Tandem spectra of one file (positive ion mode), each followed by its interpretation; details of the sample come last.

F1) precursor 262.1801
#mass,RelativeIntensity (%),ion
55.055,7.5,C4H7+
69.070,4.1,C5H9+ (C11H15NO2 lost)
97.101,23.2,C7H13+ (C9H11NO2 lost)
124.039,100.0,C6H6NO2+ (C10H18 lost)
138.055,7.7,C7H8NO2+ (C9H16 lost)
139.039,4.3,
152.071,4.1,C8H10NO2+ (C8H14 lost)
166.086,56.1,C9H12NO2+ (C7H12 lost)
192.102,32.3,C11H14NO2+ (C5H10 lost)
262.180,34.2,C16H24NO2+ precursor
What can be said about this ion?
Ion formula C16H24NO2+; adduct and structure open. (p = 1.00). Elutes at 4.8 min.

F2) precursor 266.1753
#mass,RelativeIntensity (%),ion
123.032,3.8,
136.039,3.2,
154.050,100.0,C7H8NO3+ (C8H16 lost)
155.053,4.7,
168.066,8.8,C8H10NO3+ (C7H14 lost)
182.081,10.9,C9H12NO3+ (C6H12 lost)
196.097,4.1,C10H14NO3+ (C5H10 lost)
266.175,56.9,C15H24NO3+ precursor
Which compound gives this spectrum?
Likely formula C15H23NO3 ([M+H]+, ion C15H24NO3+). (p = 0.95). Elutes at 4.8 min.

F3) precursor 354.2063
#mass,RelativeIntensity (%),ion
97.101,4.0,
216.066,69.1,C12H10NO3+ (C10H18 lost)
217.069,4.5,
230.081,20.3,C13H12NO3+ (C9H16 lost)
244.097,4.6,C14H14NO3+ (C8H14 lost)
258.112,20.8,C15H16NO3+ (C7H12 lost)
284.128,12.9,C17H18NO3+ (C5H10 lost)
354.206,100.0,C22H28NO3+ precursor
Identity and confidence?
[M+H]+ of C22H27NO3; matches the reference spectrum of CC1CC(C)C2c3c(c(-c4ccc(O)cc4)c[nH]c3=O)OC(C)C2(C)C1. Regioisomers cannot be ruled out by MS2. Class: Organoheterocyclic compounds > Pyranopyridines. Elutes at 4.8 min.

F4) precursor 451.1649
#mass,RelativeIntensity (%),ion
83.049,33.8,C5H7O+
117.010,25.7,C3H2FN2O2+
165.031,47.4,
175.016,43.1,
192.102,84.6,C11H14NO2+
331.130,90.3,C15H16FN6O2+ (C3H5FN2O2 lost)
377.091,43.1,C14H11F2N8O3+ (C4H10O lost)
395.102,100.0,C14H13F2N8O4+ (C4H8 lost)
433.107,34.4,
451.165,23.6,C18H21F2N8O4+ precursor
What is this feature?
C18H21F2N8O4+ fits the precursor and fragments; [M+H]+ of C18H20F2N8O4. Structure not assigned. Elutes at 4.8 min.

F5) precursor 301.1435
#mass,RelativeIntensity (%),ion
83.049,27.1,C5H7O+
129.070,24.4,C10H9+ (C8H12O4 lost)
139.039,87.0,C7H7O3+ (C11H14O lost)
147.080,36.0,C10H11O+ (C8H10O3 lost)
151.075,29.5,C9H11O2+ (C9H10O2 lost)
167.070,24.5,C9H11O3+ (C9H10O lost)
255.102,87.5,C16H15O3+ (C2H6O lost)
283.097,47.6,
283.133,33.2,C18H19O3+ (H2O lost)
301.143,100.0,C18H21O4+ precursor
Which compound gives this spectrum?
Ion formula C18H21O4+; adduct and structure open. (p = 0.99). Elutes at 4.8 min.

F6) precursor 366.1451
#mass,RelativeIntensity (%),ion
107.049,17.2,C7H7O+
120.081,17.2,C8H10N+
130.065,85.1,C9H8N+
146.060,55.7,C9H8NO+
157.076,100.0,C10H9N2+
158.080,6.3,
183.055,29.7,C11H7N2O+ (C9H13NO3 lost)
203.107,7.6,C13H15O2+ (C7H5N3O2 lost)
212.082,10.0,C12H10N3O+ (C8H10O3 lost)
349.142,21.2,C20H19N3O3+•
Identity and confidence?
Likely formula C20H19N3O4 ([M+H]+, ion C20H20N3O4+). (p = 0.82). Elutes at 4.8 min.
Structure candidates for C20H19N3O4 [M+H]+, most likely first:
  Raistrickindole A, O=C1C(Cc2ccccc2)N=C(O)C2CC3(O)c4ccccc4NC3ON12, p=0.11
  O=C(O)c1cn(Cc2ccc(-n3ccnc3)cc2)c2c(c1=O)C(O)CCC2, p=0.07
  something else, p=0.82

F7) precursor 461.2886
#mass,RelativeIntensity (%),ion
85.065,36.3,C5H9O+
113.060,36.9,C6H9O2+
193.050,36.7,C10H9O4+
265.159,30.1,
273.185,27.7,C18H25O2+ (C9H16O4 lost)
283.169,100.0,C19H23O2+ (C8H18O4 lost)
301.179,75.8,C19H25O3+ (C8H16O3 lost)
407.258,28.5,C27H35O3+ (3 H2O lost)
425.268,41.6,C27H37O4+ (2 H2O lost)
443.279,93.0,C27H39O5+ (H2O lost)
Which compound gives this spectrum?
Ion formula C27H41O6+; adduct and structure open. (p = 1.00). Elutes at 4.8 min.

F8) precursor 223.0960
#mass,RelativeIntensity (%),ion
125.060,24.5,C7H9O2+ (C5H6O2 lost)
149.060,17.1,C9H9O2+ (C3H6O2 lost)
153.055,27.9,C8H9O3+ (C4H6O lost)
155.070,11.1,C8H11O3+ (C4H4O lost)
159.969,10.3,
167.107,15.8,C10H15O2+ (C2O2 lost)
177.091,20.7,C11H13O2+ (CH2O2 lost)
181.086,25.5,C10H13O3+ (C2H2O lost)
205.086,55.8,C12H13O3+ (H2O lost)
223.096,100.0,C12H15O4+ precursor
Best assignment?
Ion formula C12H15O4+; adduct and structure open. (p = 1.00). Elutes at 4.8 min.

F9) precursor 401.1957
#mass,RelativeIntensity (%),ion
127.075,100.0,C7H11O2+
139.039,72.6,C7H7O3+
167.070,29.0,C9H11O3+
245.117,50.0,C15H17O3+ (C8H12O3 lost)
248.055,24.6,
273.112,25.9,C16H17O4+ (C7H12O2 lost)
275.128,28.6,C16H19O4+ (C7H10O2 lost)
301.143,38.0,C18H21O4+ (C5H8O2 lost)
366.170,29.1,
384.179,49.9,
Identity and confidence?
Ion formula C23H29O6+; adduct and structure open. (p = 1.00). Elutes at 4.9 min.

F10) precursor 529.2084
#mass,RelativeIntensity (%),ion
86.096,11.1,C5H12N+
120.081,24.6,C8H10N+
131.049,15.6,C9H7O+
145.076,19.6,C9H9N2+
147.044,28.1,C9H7O2+
277.097,39.1,C17H13N2O2+
279.113,11.9,C17H15N2O2+
291.113,100.0,C18H15N2O2+
493.187,10.7,C29H25N4O4+ (2 H2O lost)
511.198,60.6,C29H27N4O5+ (H2O lost)
Which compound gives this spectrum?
Likely formula C29H28N4O6 ([M+H]+, ion C29H29N4O6+). Class: Carboxylic acids and derivatives. (p = 0.97). Elutes at 4.9 min.

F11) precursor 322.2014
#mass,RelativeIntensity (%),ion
154.050,26.5,C7H8NO3+ (C11H20O lost)
168.066,11.6,C8H10NO3+ (C10H18O lost)
184.061,28.3,C8H10NO4+ (C10H18 lost)
198.076,8.9,C9H12NO4+ (C9H16 lost)
226.107,9.3,C11H16NO4+ (C7H12 lost)
230.118,13.6,
234.112,6.6,C13H16NO3+ (C5H12O lost)
290.175,20.6,C17H24NO3+ (CH4O lost)
291.182,13.0,C17H25NO3+•
322.201,100.0,C18H28NO4+ precursor
What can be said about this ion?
Likely formula C18H27NO4 ([M+H]+, ion C18H28NO4+). (p = 0.96). Elutes at 4.9 min.

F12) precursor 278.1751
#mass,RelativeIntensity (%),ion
81.070,2.3,C6H9+ (C10H15NO3 lost)
95.086,2.6,C7H11+ (C9H13NO3 lost)
97.101,4.3,C7H13+ (C9H11NO3 lost)
140.034,29.2,C6H6NO3+ (C10H18 lost)
154.050,25.2,C7H8NO3+ (C9H16 lost)
168.065,5.2,C8H10NO3+ (C8H14 lost)
182.081,7.9,C9H12NO3+ (C7H12 lost)
196.097,3.1,C10H14NO3+ (C6H10 lost)
208.097,8.2,C11H14NO3+ (C5H10 lost)
278.175,100.0,C16H24NO3+ precursor
What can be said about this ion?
Likely formula C16H23NO3 ([M+H]+, ion C16H24NO3+). (p = 0.89). Elutes at 4.9 min.
Structure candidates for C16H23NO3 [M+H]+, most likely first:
  Cordypyridone B, C=CC1(C)CC(C)CC(C)C1c1c(O)ccn(O)c1=O, p=0.33
  CC1CC(C)C2c3c(ccn(O)c3=O)OC(C)C2(C)C1, p=0.16
  C=CCC1CC(C)CC(C)C1c1c(O)ccn(O)c1=O, p=0.12
  Hypocrellutin A, CC1CC(C)C2c3c(ccn(O)c3=O)OC(C)(C1)C2C, p=0.10
  something else, p=0.29

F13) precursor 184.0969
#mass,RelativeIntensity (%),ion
97.065,3.8,C6H9O+ (C3H5NO2 lost)
121.065,3.4,C8H9O+ (CH5NO2 lost)
125.060,26.9,C7H9O2+ (C2H5NO lost)
139.075,38.2,C8H11O2+ (CH3NO lost)
142.050,3.7,C6H8NO3+ (C3H6 lost)
142.086,3.4,C7H12NO2+ (C2H2O lost)
157.086,5.3,C8H13O3+ (HCN lost)
166.086,10.1,C9H12NO2+ (H2O lost)
167.070,21.6,C9H11O3+ (NH3 lost)
184.097,100.0,C9H14NO3+ precursor
Which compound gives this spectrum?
Likely formula C9H13NO3 ([M+H]+, ion C9H14NO3+). (p = 0.92). Elutes at 4.9 min.
Structure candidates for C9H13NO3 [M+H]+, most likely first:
  3-Aipta, CC(=O)C1=C(O)C(C(C)C)NC1=O, p=0.15
  something else, p=0.85

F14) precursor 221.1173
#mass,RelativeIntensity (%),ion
83.012,11.2,C4H3O2+ (C9H14O lost)
123.080,22.2,C8H11O+ (C5H6O2 lost)
137.096,13.8,C9H13O+ (C4H4O2 lost)
147.117,26.8,C11H15+ (C2H2O3 lost)
165.091,40.7,C10H13O2+ (C3H4O lost)
175.112,15.6,C12H15O+ (CH2O2 lost)
183.102,30.3,C10H15O3+ (C3H2 lost)
189.091,12.6,C12H13O2+ (CH4O lost)
203.107,10.7,C13H15O2+ (H2O lost)
221.117,100.0,C13H17O3+ precursor
Best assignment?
Ion formula C13H17O3+; adduct and structure open. (p = 1.00). Elutes at 4.9 min.

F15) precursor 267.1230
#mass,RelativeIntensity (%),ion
165.091,3.6,
175.075,3.6,
189.091,4.1,C12H13O2+ (C2H6O3 lost)
193.086,55.6,C11H13O3+ (C3H6O2 lost)
194.089,4.0,
217.086,54.0,C13H13O3+ (CH6O2 lost)
218.089,4.2,
221.117,4.3,C13H17O3+ (CH2O2 lost)
235.097,100.0,C13H15O4+ (CH4O lost)
236.100,8.4,
Annotation?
Ion formula C14H19O5+; adduct and structure open. (p = 1.00). Elutes at 4.9 min.

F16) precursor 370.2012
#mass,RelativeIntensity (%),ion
107.049,100.0,C7H7O+
109.101,21.9,C8H13+
135.117,7.8,C10H15+
147.117,13.9,C11H15+
246.149,34.3,C15H20NO2+ (C7H8O2 lost)
250.071,9.3,
300.123,10.5,C17H18NO4+ (C5H10 lost)
352.191,80.5,C22H26NO3+ (H2O lost)
353.194,10.5,
370.201,62.1,C22H28NO4+ precursor
What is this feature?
Ion formula C22H28NO4+; adduct and structure open. Class: Phenols. (p = 1.00). Elutes at 4.9 min.

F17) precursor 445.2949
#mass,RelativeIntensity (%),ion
85.065,19.0,C5H9O+
97.065,18.7,C6H9O+
113.060,22.2,C6H9O2+
267.174,42.6,C19H23O+ (C8H18O4 lost)
285.185,16.9,C19H25O2+ (C8H16O3 lost)
297.221,23.7,C21H29O+ (C6H12O4 lost)
391.263,25.3,C27H35O2+ (3 H2O lost)
409.274,28.7,C27H37O3+ (2 H2O lost)
427.284,32.3,C27H39O4+ (H2O lost)
445.295,100.0,C27H41O5+ precursor
What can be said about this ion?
Ion formula C27H41O5+; adduct and structure open. (p = 1.00). Elutes at 5.0 min.

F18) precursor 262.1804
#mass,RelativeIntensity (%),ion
55.055,1.2,
97.101,4.7,C7H13+ (C9H11NO2 lost)
124.039,34.1,C6H6NO2+ (C10H18 lost)
125.043,1.4,
138.055,11.1,C7H8NO2+ (C9H16 lost)
139.039,1.1,
152.071,2.3,C8H10NO2+ (C8H14 lost)
166.086,11.3,C9H12NO2+ (C7H12 lost)
192.102,8.6,C11H14NO2+ (C5H10 lost)
262.180,100.0,C16H24NO2+ precursor
Annotation?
Likely formula C16H23NO2 ([M+H]+, ion C16H24NO2+). (p = 0.93). Elutes at 5.0 min.
Structure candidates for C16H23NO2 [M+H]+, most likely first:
  C=CC1(C)CC(C)CC(C)C1c1c(O)cc[nH]c1=O, p=0.17
  deoxy-PF1140, CC1CC(C)C2c3c(ccnc3O)OC(C)C2(C)C1, p=0.17
  Hypocrellutin B, CC1CC(C)C2c3c(cc[nH]c3=O)OC(C)(C1)C2C, p=0.05
  CC=C(C)CC(C)CC(C)=Cc1c(O)cc[nH]c1=O, p=0.05
  something else, p=0.56

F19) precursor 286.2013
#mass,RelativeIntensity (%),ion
69.070,15.3,C5H9+
73.065,14.3,C4H9O+
83.086,56.6,C6H11+
95.086,22.6,C7H11+ (C8H17NO4 lost)
102.055,22.1,C4H8NO2+ (C11H20O2 lost)
111.081,14.9,C7H11O+ (C8H17NO3 lost)
113.060,25.0,C6H9O2+ (C9H19NO2 lost)
149.133,17.2,C11H17+ (C4H11NO4 lost)
167.143,100.0,C11H19O+ (C4H9NO3 lost)
286.201,27.1,C15H28NO4+ precursor
Annotation?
Ion formula C15H28NO4+; adduct and structure open. (p = 0.99). Elutes at 5.0 min.

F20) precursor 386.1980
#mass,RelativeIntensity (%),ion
216.066,19.4,C12H10NO3+ (C10H18O2 lost)
232.061,45.9,C12H10NO4+ (C10H18O lost)
246.076,43.3,C13H12NO4+ (C9H16O lost)
259.097,21.9,C15H15O4+ (C7H13NO lost)
278.175,21.4,C16H24NO3+ (C6H4O2 lost)
298.108,24.2,C17H16NO4+ (C5H12O lost)
312.123,47.8,C18H18NO4+ (C4H10O lost)
314.139,36.8,C18H20NO4+ (C4H8O lost)
354.206,24.1,
368.186,100.0,C22H26NO4+ (H2O lost)
Best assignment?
Likely formula C22H27NO5 ([M+H]+, ion C22H28NO5+). (p = 0.93). Elutes at 5.0 min.
Structure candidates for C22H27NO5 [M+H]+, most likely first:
  CC=C(C)CC(C)CC(C)C(=O)c1c(O)c(-c2ccc(O)cc2)cn(O)c1=O (in silico), p=0.10
  something else, p=0.90

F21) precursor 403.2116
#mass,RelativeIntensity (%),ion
83.049,24.9,C5H7O+
89.060,18.7,
139.039,100.0,C7H7O3+
209.081,44.8,
219.101,26.8,
259.133,37.9,C16H19O3+ (C7H12O3 lost)
285.149,22.2,C18H21O3+ (C5H10O3 lost)
297.149,19.6,C19H21O3+ (C4H10O3 lost)
315.159,23.7,C19H23O4+ (C4H8O2 lost)
403.212,26.0,C23H31O6+ precursor
What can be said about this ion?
Formula C23H30O6, ion [M+H]+. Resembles Citreoviridin (COc1cc(=O)oc(C=CC=CC=CC(C)=CC2(C)OC(C)C(C)(O)C2O)c1C) but not peak for peak; possibly an isomer. The spectrum does not separate it from Citreoviridin 1b (COc1cc(C=CC=CC=CC(C)=CC2(C)OC(C)C(C)(O)C2O)oc(=O)c1C). (Organoheterocyclic compounds / Pyrans). Elutes at 5.0 min.

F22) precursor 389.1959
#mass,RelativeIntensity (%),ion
71.049,21.3,C4H7O+
89.060,45.1,
125.023,27.8,C6H5O3+
139.039,73.4,C7H7O3+
147.080,19.4,C10H11O+
167.071,18.2,C9H11O3+
221.081,19.4,C12H13O4+ (C10H16O2 lost)
283.133,29.0,C18H19O3+ (C4H10O3 lost)
301.143,52.0,C18H21O4+ (C4H8O2 lost)
389.196,100.0,C22H29O6+ precursor
Best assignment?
[M+H]+, C22H28O6, o1c(C=CC=CC=CC=CC2(C)OC(C)C(C)(O)C2O)c(C)c(OC)cc1=O, 7-desmethylcitreoviridin [level 2] A positional isomer or stereoisomer could give the same spectrum. Elutes at 5.0 min.

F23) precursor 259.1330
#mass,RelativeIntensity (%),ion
83.049,33.1,C5H7O+ (C11H12O2 lost)
105.070,9.1,C8H9+ (C8H10O3 lost)
139.039,100.0,C7H7O3+ (C9H12 lost)
140.042,4.0,
167.070,5.4,C9H11O3+ (C7H8 lost)
259.133,38.9,C16H19O3+ precursor
What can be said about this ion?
Ion formula C16H19O3+; adduct and structure open. (p = 1.00). Elutes at 5.0 min.

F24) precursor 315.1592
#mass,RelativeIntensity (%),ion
83.049,29.3,C5H7O+
125.060,27.0,C7H9O2+ (C12H14O2 lost)
133.101,27.2,C10H13+ (C9H10O4 lost)
139.039,100.0,C7H7O3+ (C12H16O lost)
143.086,42.2,C11H11+ (C8H12O4 lost)
157.101,21.1,C12H13+ (C7H10O4 lost)
161.096,27.4,C11H13O+ (C8H10O3 lost)
274.077,26.1,
297.148,46.0,C19H21O3+ (H2O lost)
315.157,43.0,C19H23O4+ precursor
What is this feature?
Ion formula C19H23O4+; adduct and structure open. (p = 0.99). Elutes at 5.0 min.

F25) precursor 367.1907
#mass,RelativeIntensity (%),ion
83.049,31.2,C5H7O+
135.080,37.5,C9H11O+
139.039,66.1,C7H7O3+
171.117,17.1,C13H15+ (C10H12O4 lost)
174.104,28.6,C12H14O+•
185.132,16.0,C14H17+ (C9H10O4 lost)
195.117,19.7,C15H15+ (C8H12O4 lost)
213.127,35.4,C15H17O+ (C8H10O3 lost)
214.135,19.7,C15H18O+•
367.190,100.0,C23H27O4+ precursor
Identity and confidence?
Ion formula C23H27O4+; adduct and structure open. (p = 1.00). Elutes at 5.0 min.

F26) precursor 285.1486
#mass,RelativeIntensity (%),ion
83.049,13.6,C5H7O+
107.086,8.5,C8H11+ (C10H10O3 lost)
119.086,11.5,C9H11+ (C9H10O3 lost)
131.086,35.4,C10H11+ (C8H10O3 lost)
139.039,49.2,C7H7O3+ (C11H14 lost)
151.075,6.6,C9H11O2+ (C9H10O lost)
167.070,6.5,C9H11O3+ (C9H10 lost)
173.096,6.2,C12H13O+ (C6H8O2 lost)
191.070,10.3,C11H11O3+ (C7H10 lost)
285.149,100.0,C18H21O3+ precursor
What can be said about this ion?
Ion formula C18H21O3+; adduct and structure open. (p = 1.00). Elutes at 5.0 min.

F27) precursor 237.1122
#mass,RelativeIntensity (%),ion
173.096,3.6,
191.107,65.3,C12H15O2+ (CH2O2 lost)
192.110,4.4,
196.097,25.1,
197.081,6.9,C10H13O4+ (C3H4 lost)
209.117,9.2,C12H17O3+ (CO lost)
218.089,5.1,
219.102,100.0,C13H15O3+ (H2O lost)
220.105,8.5,
237.112,72.1,C13H17O4+ precursor
Which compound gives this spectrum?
Likely formula C13H16O4 ([M+H]+, ion C13H17O4+). (p = 0.88). Elutes at 5.0 min.

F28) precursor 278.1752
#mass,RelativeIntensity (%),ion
81.070,3.0,C6H9+ (C10H15NO3 lost)
95.086,3.0,C7H11+ (C9H13NO3 lost)
97.101,5.9,C7H13+ (C9H11NO3 lost)
109.101,2.3,C8H13+ (C8H11NO3 lost)
140.034,40.3,C6H6NO3+ (C10H18 lost)
154.050,20.6,C7H8NO3+ (C9H16 lost)
168.065,4.1,C8H10NO3+ (C8H14 lost)
182.081,8.4,C9H12NO3+ (C7H12 lost)
208.097,9.1,C11H14NO3+ (C5H10 lost)
278.175,100.0,C16H24NO3+ precursor
Annotation?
Likely formula C16H23NO3 ([M+H]+, ion C16H24NO3+). (p = 0.89). Elutes at 5.1 min.
Structure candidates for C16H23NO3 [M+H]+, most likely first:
  Cordypyridone B, C=CC1(C)CC(C)CC(C)C1c1c(O)ccn(O)c1=O, p=0.33
  CC1CC(C)C2c3c(ccn(O)c3=O)OC(C)C2(C)C1, p=0.16
  C=CCC1CC(C)CC(C)C1c1c(O)ccn(O)c1=O, p=0.12
  Hypocrellutin A, CC1CC(C)C2c3c(ccn(O)c3=O)OC(C)(C1)C2C, p=0.10
  something else, p=0.29

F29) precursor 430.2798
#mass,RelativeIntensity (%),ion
74.024,29.2,C2H4NO2+
80.050,14.6,C5H6N+
85.101,35.4,C6H13+
104.034,49.3,C3H6NO3+
113.096,53.6,C7H13O+
133.101,27.6,C10H13+
279.232,18.8,C18H31O2+ (C4H9NO5 lost)
324.253,14.5,C19H34NO3+ (C3H6O4 lost)
370.259,100.0,C20H36NO5+ (C2H4O2 lost)
412.269,18.4,C22H38NO6+ (H2O lost)
What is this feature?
Likely formula C22H39NO7 ([M+H]+, ion C22H40NO7+). (p = 0.93). Elutes at 5.1 min.
Structure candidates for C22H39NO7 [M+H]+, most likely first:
  CCCCCCC(=O)CCCCCCC=CC(OC(C)=O)C(O)C(O)C(N)C(=O)O (in silico), p=0.11
  CCCCCCC(=O)CCCCCCC=CC(O)C(OC(C)=O)C(O)C(N)C(=O)O (in silico), p=0.04
  something else, p=0.85

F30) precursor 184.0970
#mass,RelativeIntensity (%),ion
97.065,3.6,C6H9O+ (C3H5NO2 lost)
121.065,3.0,C8H9O+ (CH5NO2 lost)
125.060,26.4,C7H9O2+ (C2H5NO lost)
139.075,35.3,C8H11O2+ (CH3NO lost)
142.050,3.8,C6H8NO3+ (C3H6 lost)
142.086,3.8,C7H12NO2+ (C2H2O lost)
157.086,4.8,C8H13O3+ (HCN lost)
166.086,10.0,C9H12NO2+ (H2O lost)
167.070,21.2,C9H11O3+ (NH3 lost)
184.097,100.0,C9H14NO3+ precursor
What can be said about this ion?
Likely formula C9H13NO3 ([M+H]+, ion C9H14NO3+). (p = 0.92). Elutes at 5.1 min.
Structure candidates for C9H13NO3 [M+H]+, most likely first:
  3-Aipta, CC(=O)C1=C(O)C(C(C)C)NC1=O, p=0.15
  something else, p=0.85

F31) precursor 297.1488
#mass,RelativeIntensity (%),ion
83.049,23.4,C5H7O+
131.086,14.4,C10H11+ (C9H10O3 lost)
139.039,63.7,C7H7O3+ (C12H14 lost)
143.086,64.8,C11H11+ (C8H10O3 lost)
144.094,10.1,C11H12+•
157.101,12.0,C12H13+ (C7H8O3 lost)
167.071,15.6,C9H11O3+ (C10H10 lost)
185.096,11.0,C13H13O+ (C6H8O2 lost)
237.127,10.3,C17H17O+ (C2H4O2 lost)
297.148,100.0,C19H21O3+ precursor
Annotation?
Ion formula C19H21O3+; adduct and structure open. (p = 0.98). Elutes at 5.1 min.

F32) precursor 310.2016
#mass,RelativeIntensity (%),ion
97.101,7.0,C7H13+
140.034,7.5,C6H6NO3+ (C11H22O lost)
154.050,64.1,C7H8NO3+ (C10H20O lost)
168.066,14.7,C8H10NO3+ (C9H18O lost)
196.097,16.4,C10H14NO3+ (C7H14O lost)
222.113,10.0,C12H16NO3+ (C5H12O lost)
278.175,12.4,C16H24NO3+ (CH4O lost)
292.191,100.0,C17H26NO3+ (H2O lost)
293.192,11.4,
310.201,9.3,C17H28NO4+ precursor
Annotation?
Likely formula C17H27NO4 ([M+H]+, ion C17H28NO4+). (p = 0.97). Elutes at 5.1 min.
Structure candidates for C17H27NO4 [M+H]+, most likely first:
  COn1ccc(O)c(C2C(C)CC(C)CC(C)(O)C2C)c1=O, p=0.49
  CCC1C(c2c(O)ccn(O)c2=O)C(C)CC(C)CC1(C)O (in silico), p=0.03
  something else, p=0.48

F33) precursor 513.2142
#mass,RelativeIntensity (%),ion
120.081,15.2,C8H10N+
131.049,35.8,C9H7O+
145.076,22.9,C9H9N2+
231.065,18.3,C13H11O4+
261.102,34.8,C17H13N2O+
275.118,100.0,C18H15N2O+
330.124,11.0,C20H16N3O2+ (C9H13NO3 lost)
477.194,12.1,C29H25N4O3+ (2 H2O lost)
495.204,63.1,C29H27N4O4+ (H2O lost)
496.207,12.2,
Annotation?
Likely formula C29H28N4O5 ([M+H]+, ion C29H29N4O5+). Class: Carboxylic acids and derivatives. (p = 0.99). Elutes at 5.1 min.

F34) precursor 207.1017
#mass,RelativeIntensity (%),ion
55.055,2.3,C4H7+ (C8H8O3 lost)
84.960,1.9,
123.044,4.2,C7H7O2+ (C5H8O lost)
125.060,3.5,C7H9O2+ (C5H6O lost)
137.060,10.5,C8H9O2+ (C4H6O lost)
151.075,4.6,C9H11O2+ (C3H4O lost)
161.096,3.4,C11H13O+ (CH2O2 lost)
179.107,9.1,C11H15O2+ (CO lost)
189.091,10.1,C12H13O2+ (H2O lost)
207.102,100.0,C12H15O3+ precursor
What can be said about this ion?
Ion formula C12H15O3+; adduct and structure open. (p = 1.00). Elutes at 5.1 min.

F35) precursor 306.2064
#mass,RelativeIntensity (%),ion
69.070,5.9,
111.117,2.0,
154.050,47.9,C7H8NO3+ (C11H20 lost)
155.053,1.8,
162.055,2.5,C9H8NO2+ (C9H20O lost)
168.066,10.5,C8H10NO3+ (C10H18 lost)
182.081,4.4,C9H12NO3+ (C9H16 lost)
196.097,13.4,C10H14NO3+ (C8H14 lost)
222.113,9.5,C12H16NO3+ (C6H12 lost)
306.206,100.0,C18H28NO3+ precursor
What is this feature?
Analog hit: 2-hydroxy-6,6a,8,10-tetramethyl-6,7,8,9,10,10a-hexahydroisochromeno[4,3-c]pyridin-1-one | CC1CC(C)C2c3c(ccn(O)c3=O)OC(C)C2(C)C1 | [M+H]+ | delta +28.0313 | +C2H4. Formula C18H27NO3, [M+H]+. The link is tentative. Elutes at 5.2 min.

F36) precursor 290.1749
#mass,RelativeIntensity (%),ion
154.050,26.9,C7H8NO3+ (C10H16 lost)
168.066,9.2,C8H10NO3+ (C9H14 lost)
202.086,7.9,C12H12NO2+ (C5H12O lost)
203.094,10.6,C12H13NO2+•
230.118,88.3,C14H16NO2+ (C3H8O lost)
231.121,8.0,
234.113,11.1,C13H16NO3+ (C4H8 lost)
244.133,11.1,C15H18NO2+ (C2H6O lost)
259.157,20.3,C16H21NO2+•
290.175,100.0,C17H24NO3+ precursor
Best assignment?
Ion formula C17H24NO3+; adduct and structure open. (p = 1.00). Elutes at 5.2 min.

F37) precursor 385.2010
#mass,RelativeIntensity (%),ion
83.049,20.1,C5H7O+
139.039,100.0,C7H7O3+
167.070,23.7,C9H11O3+
171.117,23.0,C13H15+
179.070,18.2,C10H11O3+
191.070,17.4,C11H11O3+ (C12H18O2 lost)
217.086,16.7,C13H13O3+ (C10H16O2 lost)
285.149,20.2,C18H21O3+ (C5H8O2 lost)
313.144,16.2,C19H21O4+ (C4H8O lost)
325.180,58.7,C21H25O3+ (C2H4O2 lost)
What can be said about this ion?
Ion formula C23H29O5+; adduct and structure open. (p = 1.00). Elutes at 5.2 min.

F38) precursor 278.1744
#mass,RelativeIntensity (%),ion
81.070,2.9,C6H9+ (C10H15NO3 lost)
95.086,3.2,C7H11+ (C9H13NO3 lost)
97.101,8.1,C7H13+ (C9H11NO3 lost)
140.034,54.5,C6H6NO3+ (C10H18 lost)
154.050,21.5,C7H8NO3+ (C9H16 lost)
168.066,3.6,C8H10NO3+ (C8H14 lost)
182.081,10.5,C9H12NO3+ (C7H12 lost)
208.097,10.6,C11H14NO3+ (C5H10 lost)
264.115,3.9,
278.175,100.0,C16H24NO3+ precursor
Which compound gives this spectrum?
Ion formula C16H24NO3+; adduct and structure open. (p = 1.00). Elutes at 5.3 min.

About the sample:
Source given for the study: Alternaria
Acquired on: Q Exactive
Extract: ethyl acetate
Time: 3 weeks
Material: fungal culture extract
Method: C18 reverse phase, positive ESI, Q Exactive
Dataset: Chemical and Genetic Fungal Diversity
MassIVE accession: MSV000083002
